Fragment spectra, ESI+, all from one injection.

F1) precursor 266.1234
(57.0342 62) (86.0606 86) [C4H8NO+] (87.0446 93) [C4H7O2+] (97.0289 97) [C5H5O2+] (98.0605 178) [C5H8NO+] (99.0445 70) [C5H7O2+] (104.0710 150) [C4H10NO2+] (116.0709 83) [C5H10NO2+] (117.0549 62) [C5H9O3+] (128.0708 133) [C6H10NO2+] (146.0813 294) [C6H12NO3+] (170.0812 46) [C8H12NO3+ (loss of C2H8O4)] (182.0813 88) [C9H12NO3+ (loss of CH8O4)] (188.0918 63) [C8H14NO4+ (loss of C2H6O3)] (212.0917 63) [C10H14NO4+ (loss of 3 H2O)] (230.1023 206) [C10H16NO5+ (loss of 2 H2O)] (248.1129 999) [C10H18NO6+ (loss of H2O)] (266.1236 192) [C10H20NO7+ (precursor)]
Result: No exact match. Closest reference: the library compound, O=CC(NCC(O)C(O)CO)C(O)C(O)C(O)CO ([M+H]+ 284.1340), shifted by -18.0106 (-H2O). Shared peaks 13, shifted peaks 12. That gives C10H20NO7+. Most simply water lost: an anhydro form, or an in-source dehydration ion of the same compound, position undetermined. The link is tentative. Eluted at 15 s.

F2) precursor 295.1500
(70.0658 991) [C4H8N+] (86.0969 146) [C5H12N+] (90.9772 237) (104.1074 338) [C5H14NO+] (114.0552 269) [C5H8NO2+] (116.0709 999) [C5H10NO2+] (128.0708 125) [C6H10NO2+] (144.0660 101) [C6H10NO3+] (198.1121 100) [C10H16NO3+ (loss of CH7NO4)] (211.0722 100) [C9H11N2O4+ (loss of C2H12O3)] (211.1078 116) [C10H15N2O3+ (loss of CH8O4)] (227.0503 414) (231.1418 227) (242.1019 147) (259.1303 419) [C11H19N2O5+ (loss of 2 H2O)] (260.1132 102) [C11H18NO6+ (loss of H2O + NH3)] (277.1440 264) (295.1505 138) [C11H23N2O7+ (precursor)]
Result: Ion C11H23N2O7+, likely [M+H]+ of C11H22N2O7; structure open. Likely class: Carboxylic acids and derivatives. Eluted at 16 s.
Chance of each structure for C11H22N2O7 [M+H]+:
- NCCCC(NCC(=O)C(O)C(O)C(O)CO)C(=O)O 0.15
- NC(CCCNCC(=O)C(O)C(O)C(O)CO)C(=O)O (in silico) 0.12
- NC(CCCNCC1(O)OCC(O)C(O)C1O)C(=O)O 0.04
- not listed 0.69

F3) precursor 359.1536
(70.0659 207) [C4H8N+] (92.0477 109) [C4H7NNa+] (136.0370 492) [C5H7NNaO2+] (137.0687 225) [C5H10N2NaO+] (138.0527 190) [C5H9NNaO2+] (162.0644 173) [C6H9N3NaO+] (178.0589 185) [C6H9N3NaO2+] (179.0776 291) [C4H11N4O4+] (179.0936 599) [C8H11N4O+] (180.0751 253) [C6H11N3NaO2+] (195.1223 143) (197.1011 999) [C6H14N4NaO2+] (221.1012 526) [C8H14N4NaO2+] (239.1125 451) (279.1424 192) (299.1208 263) (341.1436 386) [C12H22N4NaO6+ (loss of H2O)] (359.1526 482) [C12H24N4NaO7+ (precursor)]
Result: Ion C12H24N4NaO7+, likely [M+Na]+ of C12H24N4O7; structure open. Another ion of the same compound would help confirm this. Eluted at 16 s.

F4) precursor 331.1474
(70.0656 63) [C4H8N+] (84.0812 52) [C5H10N+] (143.0316 315) [C4H8NaO4+] (149.0689 86) [C6H10N2NaO+] (150.0530 127) [C6H9NNaO2+] (151.0477 156) [C5H8N2NaO2+] (169.0583 62) [C5H10N2NaO3+] (169.0950 216) [C6H14N2NaO2+] (185.0421 56) [C6H10NaO5+] (201.0604 61) (211.0706 245) (211.1054 999) [C8H16N2NaO3+] (251.1003 63) (287.1213 61) [C10H20N2NaO6+ (loss of C2H4O)] (295.1273 58) (296.0742 87) (314.0852 70) (331.1483 503) [C12H24N2NaO7+ (precursor)]
Result: Ion C12H24N2NaO7+, likely [M+Na]+ of C12H24N2O7; structure open. Eluted at 16 s.
Chance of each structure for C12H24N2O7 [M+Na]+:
- NC(CCCCNC(C=O)C(O)C(O)C(O)CO)C(=O)O 0.16
- NC(CCCCNC1OC(CO)C(O)C(O)C1O)C(=O)O 0.08
- NCCCCC(NC(C=O)C(O)C(O)C(O)CO)C(=O)O (in silico) 0.05
- Glucoselysine, NC(CCCCNC1C(O)OC(CO)C(O)C1O)C(=O)O 0.03
- not listed 0.68

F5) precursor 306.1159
(143.0316 201) [C4H8NaO4+] (144.0632 94) [C4H11NNaO3+] (186.0737 999) [C6H13NNaO4+] (270.0948 103) (306.1159 344) [C10H21NNaO8+ (precursor)]
Result: Ion C10H21NNaO8+, likely [M+Na]+ of C10H21NO8; structure open. Eluted at 17 s.
Chance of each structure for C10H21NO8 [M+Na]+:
- O=CC(NCC(O)C(O)CO)C(O)C(O)C(O)CO 0.14
- not listed 0.86

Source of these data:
Organisms in the study include: Botrytis cinerea, Bacillus subtilis
Instrument: Q Exactive HF
Method: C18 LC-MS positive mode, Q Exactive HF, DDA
Dataset: Botrytis-Bacillus - Interaction
Accession: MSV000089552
